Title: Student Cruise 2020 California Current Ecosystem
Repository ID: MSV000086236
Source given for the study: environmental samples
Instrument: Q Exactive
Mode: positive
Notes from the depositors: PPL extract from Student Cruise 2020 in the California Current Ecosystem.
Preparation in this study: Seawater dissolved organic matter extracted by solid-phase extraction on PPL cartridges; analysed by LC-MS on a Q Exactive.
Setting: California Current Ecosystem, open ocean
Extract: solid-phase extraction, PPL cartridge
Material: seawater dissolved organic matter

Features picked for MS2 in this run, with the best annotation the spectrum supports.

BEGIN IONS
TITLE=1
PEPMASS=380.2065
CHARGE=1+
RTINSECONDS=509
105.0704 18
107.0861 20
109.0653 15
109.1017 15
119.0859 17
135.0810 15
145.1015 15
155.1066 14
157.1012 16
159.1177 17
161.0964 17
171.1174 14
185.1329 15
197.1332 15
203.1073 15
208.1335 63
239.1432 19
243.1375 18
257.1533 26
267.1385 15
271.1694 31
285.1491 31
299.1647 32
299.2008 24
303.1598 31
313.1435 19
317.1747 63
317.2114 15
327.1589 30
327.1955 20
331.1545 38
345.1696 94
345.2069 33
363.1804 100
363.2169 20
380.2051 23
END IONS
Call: Ion formula C20H30NO6+; adduct and structure open.
Assigned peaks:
380.2051: precursor
363.1804: C20H27O6+ (NH3 lost)
345.1696: C20H25O5+ (H2O + NH3 lost)
331.1545: C19H23O5+ (CH7NO lost)
313.1435: C19H21O4+ (CH9NO2 lost)
303.1598: C18H23O4+ (C2H7NO2 lost)
299.1647: C19H23O3+ (CH7NO3 lost)
285.1491: C18H21O3+ (C2H9NO3 lost)
271.1694: C18H23O2+
267.1385: C18H19O2+
239.1432: C17H19O+
208.1335: C12H18NO2+
203.1073: C13H15O2+
197.1332: C15H17+
185.1329: C14H17+
171.1174: C13H15+
161.0964: C11H13O+
159.1177: C12H15+
157.1012: C12H13+
155.1066: C9H15O2+
135.0810: C9H11O+
119.0859: C9H11+
109.1017: C8H13+
109.0653: C7H9O+
107.0861: C8H11+
105.0704: C8H9+

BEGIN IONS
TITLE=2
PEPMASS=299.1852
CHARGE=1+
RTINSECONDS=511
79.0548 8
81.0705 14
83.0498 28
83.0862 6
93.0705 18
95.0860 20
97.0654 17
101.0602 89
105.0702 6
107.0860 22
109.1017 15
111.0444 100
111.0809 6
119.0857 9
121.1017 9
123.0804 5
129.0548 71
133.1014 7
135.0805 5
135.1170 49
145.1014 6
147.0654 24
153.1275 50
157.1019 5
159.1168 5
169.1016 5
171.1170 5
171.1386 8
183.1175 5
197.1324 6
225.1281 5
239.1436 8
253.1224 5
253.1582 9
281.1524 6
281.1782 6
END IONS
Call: Ion formula C16H27O5+; adduct and structure open.
Assigned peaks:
197.1324: C15H17+
183.1175: C14H15+
171.1386: C10H19O2+
171.1170: C13H15+
169.1016: C13H13+
159.1168: C12H15+
157.1019: C12H13+
153.1275: C10H17O+
147.0654: C6H11O4+
135.1170: C10H15+
135.0805: C9H11O+
129.0548: C6H9O3+
123.0804: C8H11O+
119.0857: C9H11+
111.0809: C7H11O+
111.0444: C6H7O2+
109.1017: C8H13+
107.0860: C8H11+
105.0702: C8H9+
101.0602: C5H9O2+
97.0654: C6H9O+
95.0860: C7H11+
93.0705: C7H9+
83.0862: C6H11+
83.0498: C5H7O+
81.0705: C6H9+
79.0548: C6H7+

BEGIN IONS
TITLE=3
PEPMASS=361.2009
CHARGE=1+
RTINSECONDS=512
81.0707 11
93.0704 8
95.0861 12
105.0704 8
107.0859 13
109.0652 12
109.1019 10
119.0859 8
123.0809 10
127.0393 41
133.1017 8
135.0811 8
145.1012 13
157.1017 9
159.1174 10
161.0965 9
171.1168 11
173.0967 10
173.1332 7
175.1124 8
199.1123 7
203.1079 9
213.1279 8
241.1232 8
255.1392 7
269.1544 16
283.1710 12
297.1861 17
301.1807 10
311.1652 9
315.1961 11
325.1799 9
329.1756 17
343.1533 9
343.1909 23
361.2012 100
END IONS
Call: Ion formula C21H29O5+; adduct and structure open.
Assigned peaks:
361.2012: precursor
343.1909: C21H27O4+ (H2O lost)
329.1756: C20H25O4+ (CH4O lost)
325.1799: C21H25O3+ (2 H2O lost)
315.1961: C20H27O3+ (CH2O2 lost)
311.1652: C20H23O3+ (CH6O2 lost)
301.1807: C19H25O3+ (C2H4O2 lost)
297.1861: C20H25O2+ (CH2O2 + H2O lost)
283.1710: C19H23O2+ (C2H6O3 lost)
269.1544: C18H21O2+ (C3H8O3 lost)
255.1392: C17H19O2+
241.1232: C16H17O2+
213.1279: C15H17O+
203.1079: C13H15O2+
199.1123: C14H15O+
175.1124: C12H15O+
173.1332: C13H17+
173.0967: C12H13O+
171.1168: C13H15+
161.0965: C11H13O+
159.1174: C12H15+
157.1017: C12H13+
135.0811: C9H11O+
127.0393: C6H7O3+
123.0809: C8H11O+
119.0859: C9H11+
109.1019: C8H13+
109.0652: C7H9O+
107.0859: C8H11+
105.0704: C8H9+
95.0861: C7H11+
93.0704: C7H9+
81.0707: C6H9+

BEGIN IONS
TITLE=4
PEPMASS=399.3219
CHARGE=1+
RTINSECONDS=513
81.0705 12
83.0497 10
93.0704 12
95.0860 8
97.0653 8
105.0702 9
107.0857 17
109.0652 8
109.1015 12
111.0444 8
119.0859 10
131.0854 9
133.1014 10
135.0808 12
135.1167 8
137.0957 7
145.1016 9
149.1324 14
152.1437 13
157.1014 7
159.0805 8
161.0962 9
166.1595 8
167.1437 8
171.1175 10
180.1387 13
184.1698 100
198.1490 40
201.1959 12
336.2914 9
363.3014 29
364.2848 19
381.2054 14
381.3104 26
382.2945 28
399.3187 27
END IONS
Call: Ion C22H43N2O4+, likely [M+H]+ of C22H42N2O4; structure open.
Assigned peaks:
399.3187: precursor
364.2848: C22H38NO3+ (H2O + NH3 lost)
363.3014: C22H39N2O2+ (2 H2O lost)
336.2914: C21H38NO2+ (CH5NO2 lost)
201.1959: C11H25N2O+
198.1490: C11H20NO2+
184.1698: C11H22NO+
180.1387: C11H18NO+
171.1175: C13H15+
167.1437: C11H19O+
166.1595: C11H20N+
161.0962: C11H13O+
159.0805: C11H11O+
157.1014: C12H13+
152.1437: C10H18N+
149.1324: C11H17+
137.0957: C9H13O+
135.1167: C10H15+
135.0808: C9H11O+
131.0854: C10H11+
119.0859: C9H11+
111.0444: C6H7O2+
109.1015: C8H13+
109.0652: C7H9O+
107.0857: C8H11+
105.0702: C8H9+
97.0653: C6H9O+
95.0860: C7H11+
93.0704: C7H9+
83.0497: C5H7O+
81.0705: C6H9+

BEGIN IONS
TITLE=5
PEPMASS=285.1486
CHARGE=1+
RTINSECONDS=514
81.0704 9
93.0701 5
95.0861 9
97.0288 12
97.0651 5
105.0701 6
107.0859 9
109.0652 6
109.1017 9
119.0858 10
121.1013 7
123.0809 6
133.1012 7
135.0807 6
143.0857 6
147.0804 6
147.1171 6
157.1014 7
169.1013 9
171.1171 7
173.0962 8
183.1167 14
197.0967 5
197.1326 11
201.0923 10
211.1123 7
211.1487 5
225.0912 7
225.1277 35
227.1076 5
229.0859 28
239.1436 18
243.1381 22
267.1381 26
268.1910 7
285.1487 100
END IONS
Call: Ion formula C18H21O3+; adduct and structure open.
Assigned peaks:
285.1487: precursor
267.1381: C18H19O2+ (H2O lost)
243.1381: C16H19O2+ (C2H2O lost)
239.1436: C17H19O+ (CH2O2 lost)
229.0859: C14H13O3+ (C4H8 lost)
227.1076: C15H15O2+ (C3H6O lost)
225.1277: C16H17O+ (C2H4O2 lost)
225.0912: C15H13O2+ (C3H8O lost)
211.1487: C16H19+ (C2H2O3 lost)
211.1123: C15H15O+ (C3H6O2 lost)
201.0923: C13H13O2+ (C5H8O lost)
197.1326: C15H17+ (C3H4O3 lost)
197.0967: C14H13O+ (C4H8O2 lost)
183.1167: C14H15+
173.0962: C12H13O+
171.1171: C13H15+
169.1013: C13H13+
157.1014: C12H13+
147.1171: C11H15+
147.0804: C10H11O+
143.0857: C11H11+
135.0807: C9H11O+
123.0809: C8H11O+
119.0858: C9H11+
109.1017: C8H13+
109.0652: C7H9O+
107.0859: C8H11+
105.0701: C8H9+
97.0651: C6H9O+
97.0288: C5H5O2+
95.0861: C7H11+
93.0701: C7H9+
81.0704: C6H9+

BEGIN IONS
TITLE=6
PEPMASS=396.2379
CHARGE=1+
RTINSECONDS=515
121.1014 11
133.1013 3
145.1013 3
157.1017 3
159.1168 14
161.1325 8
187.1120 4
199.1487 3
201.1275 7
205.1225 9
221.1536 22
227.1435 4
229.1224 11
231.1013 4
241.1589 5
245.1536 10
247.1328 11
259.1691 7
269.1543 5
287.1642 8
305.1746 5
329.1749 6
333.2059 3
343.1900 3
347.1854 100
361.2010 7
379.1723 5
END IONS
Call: Ion C21H34NO6+, likely [M+NH4]+ of C21H30O6; structure open.
Assigned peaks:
361.2010: C21H29O5+ (H2O + NH3 lost)
347.1854: C20H27O5+ (CH7NO lost)
329.1749: C20H25O4+ (CH9NO2 lost)
287.1642: C18H23O3+
269.1543: C18H21O2+
247.1328: C15H19O3+
245.1536: C16H21O2+
221.1536: C14H21O2+
205.1225: C13H17O2+
201.1275: C14H17O+
161.1325: C12H17+
159.1168: C12H15+

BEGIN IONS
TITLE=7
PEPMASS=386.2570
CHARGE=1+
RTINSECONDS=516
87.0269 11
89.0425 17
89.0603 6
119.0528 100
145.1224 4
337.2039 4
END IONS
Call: Unknown.

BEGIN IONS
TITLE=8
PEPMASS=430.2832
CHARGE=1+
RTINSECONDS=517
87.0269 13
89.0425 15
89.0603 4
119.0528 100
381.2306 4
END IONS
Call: Not annotated.

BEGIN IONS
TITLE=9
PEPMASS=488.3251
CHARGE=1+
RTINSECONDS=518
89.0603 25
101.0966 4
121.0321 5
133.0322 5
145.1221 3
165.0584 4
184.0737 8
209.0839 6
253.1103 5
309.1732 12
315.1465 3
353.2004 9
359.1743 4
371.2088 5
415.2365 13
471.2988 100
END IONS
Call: No annotation.

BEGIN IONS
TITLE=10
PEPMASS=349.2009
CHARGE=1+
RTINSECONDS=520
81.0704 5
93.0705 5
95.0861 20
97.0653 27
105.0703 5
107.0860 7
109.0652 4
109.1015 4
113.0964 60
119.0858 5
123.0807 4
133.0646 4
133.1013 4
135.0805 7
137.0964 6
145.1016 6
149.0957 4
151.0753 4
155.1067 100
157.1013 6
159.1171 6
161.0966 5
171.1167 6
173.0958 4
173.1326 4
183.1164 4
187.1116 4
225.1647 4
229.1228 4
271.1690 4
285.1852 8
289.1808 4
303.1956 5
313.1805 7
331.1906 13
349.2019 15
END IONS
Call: Ion formula C20H29O5+; adduct and structure open.
Assigned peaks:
349.2019: precursor
331.1906: C20H27O4+ (H2O lost)
313.1805: C20H25O3+ (2 H2O lost)
303.1956: C19H27O3+ (CH2O2 lost)
289.1808: C18H25O3+ (C2H4O2 lost)
285.1852: C19H25O2+ (CH2O2 + H2O lost)
187.1116: C13H15O+
173.1326: C13H17+
173.0958: C12H13O+
171.1167: C13H15+
161.0966: C11H13O+
159.1171: C12H15+
157.1013: C12H13+
155.1067: C9H15O2+
149.0957: C10H13O+
137.0964: C9H13O+
135.0805: C9H11O+
133.0646: C9H9O+
119.0858: C9H11+
113.0964: C7H13O+
109.0652: C7H9O+
107.0860: C8H11+
105.0703: C8H9+
97.0653: C6H9O+
95.0861: C7H11+
93.0705: C7H9+
81.0704: C6H9+

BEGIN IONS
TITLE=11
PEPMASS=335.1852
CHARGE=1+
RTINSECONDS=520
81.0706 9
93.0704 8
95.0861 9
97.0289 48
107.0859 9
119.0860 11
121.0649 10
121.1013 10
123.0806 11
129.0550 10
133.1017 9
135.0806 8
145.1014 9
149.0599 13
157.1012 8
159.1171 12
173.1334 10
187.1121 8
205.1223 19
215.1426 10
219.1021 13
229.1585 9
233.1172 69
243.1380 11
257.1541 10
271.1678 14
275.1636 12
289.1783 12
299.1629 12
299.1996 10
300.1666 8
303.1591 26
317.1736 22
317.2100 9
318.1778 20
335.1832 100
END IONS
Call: Not annotated.

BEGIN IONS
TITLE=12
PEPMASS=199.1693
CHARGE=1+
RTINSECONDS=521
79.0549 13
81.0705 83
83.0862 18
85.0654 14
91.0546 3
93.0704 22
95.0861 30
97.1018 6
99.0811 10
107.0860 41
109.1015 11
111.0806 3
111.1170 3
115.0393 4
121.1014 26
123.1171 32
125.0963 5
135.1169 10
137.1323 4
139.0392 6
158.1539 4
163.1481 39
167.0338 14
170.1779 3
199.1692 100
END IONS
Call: Ion formula C12H23O2+; adduct and structure open.
Assigned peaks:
199.1692: precursor
163.1481: C12H19+ (2 H2O lost)
137.1323: C10H17+ (C2H6O2 lost)
135.1169: C10H15+ (C2H8O2 lost)
125.0963: C8H13O+ (C4H10O lost)
123.1171: C9H15+ (C3H8O2 lost)
109.1015: C8H13+ (C4H10O2 lost)
107.0860: C8H11+ (C4H12O2 lost)
99.0811: C6H11O+
97.1018: C7H13+
95.0861: C7H11+
93.0704: C7H9+
85.0654: C5H9O+
83.0862: C6H11+
81.0705: C6H9+
79.0549: C6H7+

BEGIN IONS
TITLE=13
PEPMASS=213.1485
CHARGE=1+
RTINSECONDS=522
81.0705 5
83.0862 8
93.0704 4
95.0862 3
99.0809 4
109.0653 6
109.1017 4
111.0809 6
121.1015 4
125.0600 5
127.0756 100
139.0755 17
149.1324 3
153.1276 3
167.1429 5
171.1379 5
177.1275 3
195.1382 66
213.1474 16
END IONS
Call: Ion formula C12H21O3+; adduct and structure open.
Assigned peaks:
213.1474: precursor
195.1382: C12H19O2+ (H2O lost)
171.1379: C10H19O2+ (C2H2O lost)
167.1429: C11H19O+ (CH2O2 lost)
139.0755: C8H11O2+ (C4H10O lost)
127.0756: C7H11O2+ (C5H10O lost)
125.0600: C7H9O2+ (C5H12O lost)
111.0809: C7H11O+
109.0653: C7H9O+
93.0704: C7H9+
83.0862: C6H11+
81.0705: C6H9+

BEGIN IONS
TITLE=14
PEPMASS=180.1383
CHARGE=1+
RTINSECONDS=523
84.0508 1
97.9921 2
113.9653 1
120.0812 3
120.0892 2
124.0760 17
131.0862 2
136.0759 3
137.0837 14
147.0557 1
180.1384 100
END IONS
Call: Ion formula C11H18NO+; adduct and structure open.
Assigned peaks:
180.1384: precursor
137.0837: C8H11NO+•
136.0759: C8H10NO+ (C3H8 lost)
131.0862: C10H11+ (CH7NO lost)
124.0760: C7H10NO+ (C4H8 lost)
120.0812: C8H10N+ (C3H8O lost)

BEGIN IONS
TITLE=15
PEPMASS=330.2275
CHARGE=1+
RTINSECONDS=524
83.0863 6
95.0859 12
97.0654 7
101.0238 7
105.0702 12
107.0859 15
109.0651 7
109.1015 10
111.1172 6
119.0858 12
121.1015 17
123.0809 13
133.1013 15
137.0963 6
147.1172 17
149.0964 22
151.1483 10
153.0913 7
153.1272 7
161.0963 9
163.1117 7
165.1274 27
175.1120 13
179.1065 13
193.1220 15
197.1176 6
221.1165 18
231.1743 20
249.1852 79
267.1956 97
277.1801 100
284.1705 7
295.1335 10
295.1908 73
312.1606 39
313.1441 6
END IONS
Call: Ion C17H32NO5+, likely [M+NH4]+ of C17H28O5; structure open.
Assigned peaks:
295.1908: C17H27O4+ (H2O + NH3 lost)
277.1801: C17H25O3+ (2 H2O + NH3 lost)
267.1956: C16H27O3+ (CH5NO2 lost)
249.1852: C16H25O2+ (CH7NO3 lost)
231.1743: C16H23O+ (CH9NO4 lost)
197.1176: C11H17O3+
179.1065: C11H15O2+
175.1120: C12H15O+
165.1274: C11H17O+
163.1117: C11H15O+
161.0963: C11H13O+
153.1272: C10H17O+
153.0913: C9H13O2+
151.1483: C11H19+
149.0964: C10H13O+
147.1172: C11H15+
137.0963: C9H13O+
123.0809: C8H11O+
119.0858: C9H11+
111.1172: C8H15+
109.1015: C8H13+
109.0651: C7H9O+
107.0859: C8H11+
105.0702: C8H9+
101.0238: C4H5O3+
97.0654: C6H9O+
95.0859: C7H11+
83.0863: C6H11+

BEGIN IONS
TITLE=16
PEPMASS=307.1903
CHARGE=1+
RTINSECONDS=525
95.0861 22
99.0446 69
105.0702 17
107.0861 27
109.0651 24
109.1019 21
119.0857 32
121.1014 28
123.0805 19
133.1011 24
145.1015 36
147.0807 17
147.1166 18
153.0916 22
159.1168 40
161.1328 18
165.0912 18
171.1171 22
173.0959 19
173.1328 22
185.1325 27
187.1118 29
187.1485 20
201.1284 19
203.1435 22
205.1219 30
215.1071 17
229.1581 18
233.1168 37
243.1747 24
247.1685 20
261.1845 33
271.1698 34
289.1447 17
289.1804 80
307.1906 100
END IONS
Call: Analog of parthenolide (C=C1C(=O)OC2C1CCC(C)=CCCC1(C)OC21); mass difference +58.0419, +C3H6O. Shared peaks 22, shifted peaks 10. Formula C18H26O4, [M+H]+. The formula is firmer than the structure.
Assigned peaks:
307.1906: precursor
289.1804: C18H25O3+ (H2O lost)
271.1698: C18H23O2+ (2 H2O lost)
243.1747: C17H23O+ (CH2O2 + H2O lost)
203.1435: C14H19O+
201.1284: C14H17O+
187.1485: C14H19+
187.1118: C13H15O+
185.1325: C14H17+
173.0959: C12H13O+
171.1171: C13H15+
161.1328: C12H17+
159.1168: C12H15+
147.1166: C11H15+
147.0807: C10H11O+
123.0805: C8H11O+
119.0857: C9H11+
109.1019: C8H13+
109.0651: C7H9O+
107.0861: C8H11+
105.0702: C8H9+
95.0861: C7H11+

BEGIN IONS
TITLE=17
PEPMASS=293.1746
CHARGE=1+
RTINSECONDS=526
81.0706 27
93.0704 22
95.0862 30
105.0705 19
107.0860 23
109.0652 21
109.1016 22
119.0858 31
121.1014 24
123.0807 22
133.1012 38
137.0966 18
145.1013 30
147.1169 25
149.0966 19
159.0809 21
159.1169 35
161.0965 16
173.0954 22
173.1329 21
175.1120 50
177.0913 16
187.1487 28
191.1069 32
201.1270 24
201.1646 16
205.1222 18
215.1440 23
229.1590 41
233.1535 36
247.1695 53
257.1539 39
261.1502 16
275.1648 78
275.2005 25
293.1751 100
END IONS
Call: Ion formula C17H25O4+; adduct and structure open.
Assigned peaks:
293.1751: precursor
275.1648: C17H23O3+ (H2O lost)
261.1502: C16H21O3+ (CH4O lost)
257.1539: C17H21O2+ (2 H2O lost)
247.1695: C16H23O2+ (CH2O2 lost)
233.1535: C15H21O2+ (C2H4O2 lost)
229.1590: C16H21O+ (CH2O2 + H2O lost)
215.1440: C15H19O+ (C2H6O3 lost)
205.1222: C13H17O2+ (C4H8O2 lost)
201.1646: C15H21+ (C2H4O4 lost)
191.1069: C12H15O2+
187.1487: C14H19+
177.0913: C11H13O2+
175.1120: C12H15O+
173.1329: C13H17+
161.0965: C11H13O+
159.1169: C12H15+
159.0809: C11H11O+
149.0966: C10H13O+
147.1169: C11H15+
137.0966: C9H13O+
123.0807: C8H11O+
119.0858: C9H11+
109.1016: C8H13+
109.0652: C7H9O+
107.0860: C8H11+
105.0705: C8H9+
95.0862: C7H11+
93.0704: C7H9+
81.0706: C6H9+

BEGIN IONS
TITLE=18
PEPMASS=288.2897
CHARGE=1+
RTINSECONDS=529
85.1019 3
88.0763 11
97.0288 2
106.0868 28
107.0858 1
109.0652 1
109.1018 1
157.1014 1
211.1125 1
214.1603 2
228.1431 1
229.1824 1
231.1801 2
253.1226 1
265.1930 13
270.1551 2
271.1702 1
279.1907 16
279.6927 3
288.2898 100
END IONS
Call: Ion formula C17H38NO2+; adduct and structure open.
Ranked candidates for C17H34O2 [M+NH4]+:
30% Methyl hexadecanoate, CCCCCCCCCCCCCCCC(=O)OC
14% FA 17:0, CCCCCCCCCCCCCCCCC(=O)O
56% none of these
Assigned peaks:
288.2898: precursor
106.0868: C4H12NO2+
88.0763: C4H10NO+
85.1019: C6H13+
